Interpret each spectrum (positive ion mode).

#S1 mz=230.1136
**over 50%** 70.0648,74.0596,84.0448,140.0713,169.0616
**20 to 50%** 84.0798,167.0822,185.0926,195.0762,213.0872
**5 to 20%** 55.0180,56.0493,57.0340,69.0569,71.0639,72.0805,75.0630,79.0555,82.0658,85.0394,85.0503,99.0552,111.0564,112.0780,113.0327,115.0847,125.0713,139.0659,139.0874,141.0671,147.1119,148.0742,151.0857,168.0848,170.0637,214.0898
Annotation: Ion formula C9H16N3O4+; adduct and structure open. tR 85 s.
Peaks: 213.0872 = C9H13N2O4+ (loss of NH3); 195.0762 = C9H11N2O3+ (loss of H2O + NH3); 185.0926 = C8H13N2O3+ (loss of CH3NO); 169.0616 = C7H9N2O3+ (loss of C2H7NO); 167.0822 = C8H11N2O2+ (loss of CH5NO2); 140.0713 = C7H10NO2+ (loss of C2H6N2O2); 139.0874 = C7H11N2O+ (loss of C2H5NO3); 125.0713 = C6H9N2O+; 111.0564 = C5H7N2O+; 99.0552 = C4H7N2O+; 85.0394 = C3H5N2O+; 84.0448 = C4H6NO+; 82.0658 = C5H8N+; 74.0596 = C3H8NO+; 72.0805 = C4H10N+; 70.0648 = C4H8N+; 57.0340 = C3H5O+; 56.0493 = C3H6N+; 55.0180 = C3H3O+

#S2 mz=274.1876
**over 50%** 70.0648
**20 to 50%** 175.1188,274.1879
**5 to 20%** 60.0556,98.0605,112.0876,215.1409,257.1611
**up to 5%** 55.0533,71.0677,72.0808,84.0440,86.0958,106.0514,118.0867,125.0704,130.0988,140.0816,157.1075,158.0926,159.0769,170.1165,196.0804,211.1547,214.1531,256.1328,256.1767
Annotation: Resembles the [M+H]+ spectrum of 2-(2-amino-5-carbamimidamidopentanamido)-3-methylpentanoic acid (CCC(C)C(NC(=O)C(N)CCCN=C(N)N)C(=O)O, m/z 288.2030); the precursor differs by -CH2. Ion C11H24N5O3+, neutral C11H23N5O3. Likely change: one CH2 fewer (demethylated form or lower homolog). The link is tentative. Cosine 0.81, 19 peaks. tR 83 s.
Peaks: 274.1879 = C11H24N5O3+ (precursor); 257.1611 = C11H21N4O3+ (loss of NH3); 256.1767 = C11H22N5O2+ (loss of H2O); 211.1547 = C10H19N4O+ (loss of CH5NO2); 175.1188 = C6H15N4O2+ (loss of C5H9NO); 158.0926 = C6H12N3O2+; 140.0816 = C6H10N3O+; 112.0876 = C5H10N3+; 98.0605 = C5H8NO+; 86.0958 = C5H12N+; 84.0440 = C4H6NO+; 72.0808 = C4H10N+; 70.0648 = C4H8N+

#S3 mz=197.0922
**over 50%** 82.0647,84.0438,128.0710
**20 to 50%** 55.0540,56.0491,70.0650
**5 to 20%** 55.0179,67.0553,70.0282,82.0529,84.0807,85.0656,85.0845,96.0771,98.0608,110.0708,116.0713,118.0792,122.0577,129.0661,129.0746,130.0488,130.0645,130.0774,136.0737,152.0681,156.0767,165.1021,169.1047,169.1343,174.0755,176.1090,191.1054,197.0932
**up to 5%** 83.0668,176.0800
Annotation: Ion formula C9H13N2O3+; adduct and structure open. May be an in-source fragment. tR 77 s.
Peaks: 197.0932 = C9H13N2O3+ (precursor); 129.0661 = C5H9N2O2+ (loss of C4H4O); 128.0710 = C6H10NO2+ (loss of C3H3NO); 116.0713 = C5H10NO2+ (loss of C4H3NO); 98.0608 = C5H8NO+ (loss of C4H5NO2); 85.0656 = C5H9O+; 84.0807 = C5H10N+; 84.0438 = C4H6NO+; 82.0647 = C5H8N+; 70.0650 = C4H8N+; 70.0282 = C3H4NO+; 67.0553 = C5H7+; 56.0491 = C3H6N+; 55.0540 = C4H7+; 55.0179 = C3H3O+

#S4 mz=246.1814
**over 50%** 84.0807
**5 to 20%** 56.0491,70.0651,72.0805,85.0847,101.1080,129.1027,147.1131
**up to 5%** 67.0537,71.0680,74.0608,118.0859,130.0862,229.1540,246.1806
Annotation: Likely formula C11H23N3O3 ([M+H]+, ion C11H24N3O3+). tR 81 s.
Possible structures for C11H23N3O3 [M+H]+ (probability): Lysylvaline, CC(C)C(NC(=O)C(N)CCCCN)C(=O)O (30%); Valyllysine, CC(C)C(N)C(=O)NC(CCCCN)C(=O)O (5%); none of these (65%)
Peaks: 246.1806 = C11H24N3O3+ (precursor); 147.1131 = C6H15N2O2+ (loss of C5H9NO); 129.1027 = C6H13N2O+; 118.0859 = C5H12NO2+; 101.1080 = C5H13N2+; 84.0807 = C5H10N+; 72.0805 = C4H10N+; 70.0651 = C4H8N+; 56.0491 = C3H6N+

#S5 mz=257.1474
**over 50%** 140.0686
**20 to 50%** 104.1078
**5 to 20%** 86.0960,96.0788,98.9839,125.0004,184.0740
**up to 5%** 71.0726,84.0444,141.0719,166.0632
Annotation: Ion formula C10H22N2NaO4+; adduct and structure open. Class: Carboxylic acids and derivatives. tR 75 s.
Peaks: 140.0686 = C5H11NNaO2+; 104.1078 = C5H14NO+; 96.0788 = C4H11NNa+; 86.0960 = C5H12N+

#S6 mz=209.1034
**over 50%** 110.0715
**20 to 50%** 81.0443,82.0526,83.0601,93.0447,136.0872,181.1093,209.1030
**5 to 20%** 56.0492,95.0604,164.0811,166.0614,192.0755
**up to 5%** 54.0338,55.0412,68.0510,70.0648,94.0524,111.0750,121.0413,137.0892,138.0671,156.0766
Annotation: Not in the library, but it fragments like Cyclo(his-pro) (O=C1NC(Cc2cnc[nH]2)C(=O)N2CCCC12) offset by -26.0157 = -C2H2. Formula C9H12N4O2, [M+H]+. Suggests C2H2 fewer. The formula is firmer than the structure. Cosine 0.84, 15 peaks. tR 77 s.
Peaks: 209.1030 = C9H13N4O2+ (precursor); 181.1093 = C8H13N4O+ (loss of CO); 166.0614 = C7H8N3O2+ (loss of C2H5N); 164.0811 = C8H10N3O+ (loss of CH3NO); 138.0671 = C6H8N3O+ (loss of C3H5NO); 136.0872 = C7H10N3+ (loss of C2H3NO2); 110.0715 = C5H8N3+ (loss of C4H5NO2); 95.0604 = C5H7N2+; 93.0447 = C5H5N2+; 83.0601 = C4H7N2+; 81.0443 = C4H5N2+; 70.0648 = C4H8N+; 56.0492 = C3H6N+; 54.0338 = C3H4N+

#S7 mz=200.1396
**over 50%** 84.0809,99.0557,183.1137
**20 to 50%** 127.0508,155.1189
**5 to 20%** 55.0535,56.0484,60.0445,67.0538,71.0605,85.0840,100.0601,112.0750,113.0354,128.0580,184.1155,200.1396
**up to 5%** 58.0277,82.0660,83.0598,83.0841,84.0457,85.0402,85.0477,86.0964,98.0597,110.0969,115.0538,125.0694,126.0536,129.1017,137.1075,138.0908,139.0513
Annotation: Ion formula C9H18N3O2+; adduct and structure open. Class: Carboxylic acids and derivatives. tR 83 s.
Possible structures for C9H17N3O2 [M+H]+ (probability): 3-(4-aminobutyl)-6-methylpiperazine-2,5-dione, CC1NC(=O)C(CCCCN)NC1=O (27%); none of these (73%)
Peaks: 200.1396 = C9H18N3O2+ (precursor); 183.1137 = C9H15N2O2+ (loss of NH3); 155.1189 = C8H15N2O+ (loss of CH3NO); 127.0508 = C5H7N2O2+ (loss of C4H11N); 113.0354 = C4H5N2O2+ (loss of C5H13N); 112.0750 = C6H10NO+ (loss of C3H8N2O); 110.0969 = C7H12N+ (loss of C2H6N2O2); 99.0557 = C4H7N2O+; 98.0597 = C5H8NO+; 85.0402 = C3H5N2O+; 84.0809 = C5H10N+; 71.0605 = C3H7N2+; 67.0538 = C5H7+; 60.0445 = C2H6NO+; 55.0535 = C4H7+

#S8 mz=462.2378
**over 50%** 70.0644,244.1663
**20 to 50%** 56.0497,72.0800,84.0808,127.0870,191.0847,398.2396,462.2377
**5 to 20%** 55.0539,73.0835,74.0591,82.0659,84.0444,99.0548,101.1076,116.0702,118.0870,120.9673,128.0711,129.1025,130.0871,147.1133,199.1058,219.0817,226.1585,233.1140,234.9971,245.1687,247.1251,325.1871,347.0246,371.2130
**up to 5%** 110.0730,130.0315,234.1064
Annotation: Likely formula C19H35N5O6S ([M+H]+, ion C19H36N5O6S+). tR 85 s.
Possible structures for C19H35N5O6S [M+H]+ (probability): CC(NC(=O)C(N)CCS(C)=O)C(=O)N1CCCC1C(=O)NC(CCCCN)C(=O)O (in silico) (13%); none of these (87%)
Peaks: 462.2377 = C19H36N5O6S+ (precursor); 398.2396 = C18H32N5O5+ (loss of CH4OS); 371.2130 = C17H31N4O3S+ (loss of C2H5NO3); 325.1871 = C15H25N4O4+; 244.1663 = C11H22N3O3+; 234.1064 = C12H16N3S+; 233.1140 = C9H17N2O5+; 226.1585 = C16H20N+; 219.0817 = C16H11O+; 191.0847 = C7H15N2O2S+; 147.1133 = C6H15N2O2+; 130.0871 = C6H12NO2+; 130.0315 = C5H8NOS+; 129.1025 = C6H13N2O+; 128.0711 = C6H10NO2+; 127.0870 = C6H11N2O+; 118.0870 = C5H12NO2+; 116.0702 = C5H10NO2+; 101.1076 = C5H13N2+; 99.0548 = C4H7N2O+; 84.0808 = C5H10N+; 84.0444 = C4H6NO+; 82.0659 = C5H8N+; 72.0800 = C4H10N+; 70.0644 = C4H8N+; 56.0497 = C3H6N+; 55.0539 = C4H7+

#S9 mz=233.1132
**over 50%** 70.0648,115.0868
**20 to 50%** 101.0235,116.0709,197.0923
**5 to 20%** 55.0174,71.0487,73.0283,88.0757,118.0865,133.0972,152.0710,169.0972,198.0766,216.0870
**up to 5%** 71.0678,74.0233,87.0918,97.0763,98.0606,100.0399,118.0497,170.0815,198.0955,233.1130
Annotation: Ion formula C9H17N2O5+; adduct and structure open. tR 77 s.
Peaks: 233.1130 = C9H17N2O5+ (precursor); 216.0870 = C9H14NO5+ (loss of NH3); 198.0766 = C9H12NO4+ (loss of H2O + NH3); 197.0923 = C9H13N2O3+ (loss of 2 H2O); 169.0972 = C8H13N2O2+ (loss of CH2O2 + H2O); 152.0710 = C8H10NO2+ (loss of CH7NO3); 133.0972 = C5H13N2O2+; 118.0865 = C5H12NO2+; 116.0709 = C5H10NO2+; 115.0868 = C5H11N2O+; 101.0235 = C4H5O3+; 97.0763 = C5H9N2+; 88.0757 = C4H10NO+; 73.0283 = C3H5O2+; 71.0487 = C4H7O+; 70.0648 = C4H8N+; 55.0174 = C3H3O+

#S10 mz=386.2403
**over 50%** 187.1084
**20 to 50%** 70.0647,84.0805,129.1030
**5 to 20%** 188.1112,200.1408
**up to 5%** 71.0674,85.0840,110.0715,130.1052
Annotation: Likely formula C17H31N5O5 ([M+H]+, ion C17H32N5O5+). tR 80 s.
Possible structures for C17H31N5O5 [M+H]+ (probability): CC(NC(=O)C1CCCN1C(=O)C(C)NC(=O)C(N)CCCCN)C(=O)O (in silico) (14%); CC(N)C(=O)NC(CCCCN)C(=O)N1CCCC1C(=O)NC(C)C(=O)O (in silico) (3%); none of these (83%)
Peaks: 187.1084 = C8H15N2O3+; 129.1030 = C6H13N2O+; 84.0805 = C5H10N+; 70.0647 = C4H8N+

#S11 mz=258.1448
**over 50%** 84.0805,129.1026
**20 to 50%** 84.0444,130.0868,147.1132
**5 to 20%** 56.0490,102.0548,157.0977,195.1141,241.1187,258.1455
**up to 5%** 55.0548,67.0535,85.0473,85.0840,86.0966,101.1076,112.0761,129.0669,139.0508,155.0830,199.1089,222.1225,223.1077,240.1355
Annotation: Level 3: related to the [M+H]+ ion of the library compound, NC(CCCCNC(=O)CCC(N)C(=O)O)C(=O)O, with -H2O (-18.0106 Da). That gives C11H20N3O4+. The formula is firmer than the structure. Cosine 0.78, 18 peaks. tR 82 s.
Peaks: 258.1455 = C11H20N3O4+ (precursor); 241.1187 = C11H17N2O4+ (loss of NH3); 240.1355 = C11H18N3O3+ (loss of H2O); 195.1141 = C10H15N2O2+ (loss of CH5NO2); 147.1132 = C6H15N2O2+; 139.0508 = C6H7N2O2+; 130.0868 = C6H12NO2+; 129.1026 = C6H13N2O+; 112.0761 = C6H10NO+; 102.0548 = C4H8NO2+; 101.1076 = C5H13N2+; 84.0805 = C5H10N+; 84.0444 = C4H6NO+; 56.0490 = C3H6N+

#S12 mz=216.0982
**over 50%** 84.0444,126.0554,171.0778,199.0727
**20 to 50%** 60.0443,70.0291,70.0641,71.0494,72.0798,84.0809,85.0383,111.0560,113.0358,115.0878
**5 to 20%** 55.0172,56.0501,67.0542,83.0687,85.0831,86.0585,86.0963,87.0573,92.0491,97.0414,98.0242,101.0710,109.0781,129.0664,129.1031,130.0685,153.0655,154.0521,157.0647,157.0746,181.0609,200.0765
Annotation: Ion formula C8H14N3O4+; adduct and structure open. tR 83 s.
Peaks: 181.0609 = C8H9N2O3+ (loss of H2O + NH3); 153.0655 = C7H9N2O2+ (loss of CH5NO2); 129.1031 = C6H13N2O+ (loss of C2HNO3); 129.0664 = C5H9N2O2+ (loss of C3H5NO2); 126.0554 = C6H8NO2+ (loss of C2H6N2O2); 111.0560 = C5H7N2O+; 101.0710 = C4H9N2O+; 98.0242 = C4H4NO2+; 92.0491 = C6H6N+; 86.0963 = C5H12N+; 84.0809 = C5H10N+; 84.0444 = C4H6NO+; 71.0494 = C4H7O+; 70.0291 = C3H4NO+; 67.0542 = C5H7+; 60.0443 = C2H6NO+; 56.0501 = C3H6N+; 55.0172 = C3H3O+

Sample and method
Source: Pseudomonas aeruginosa
Acquired on: timsTOF Pro
Time: grown to OD600 about 2
Medium: LB medium
Method: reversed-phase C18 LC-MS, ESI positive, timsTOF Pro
Extract: methanol
Strain: isolate ESP027
Material: bacterial cell pellet
Project: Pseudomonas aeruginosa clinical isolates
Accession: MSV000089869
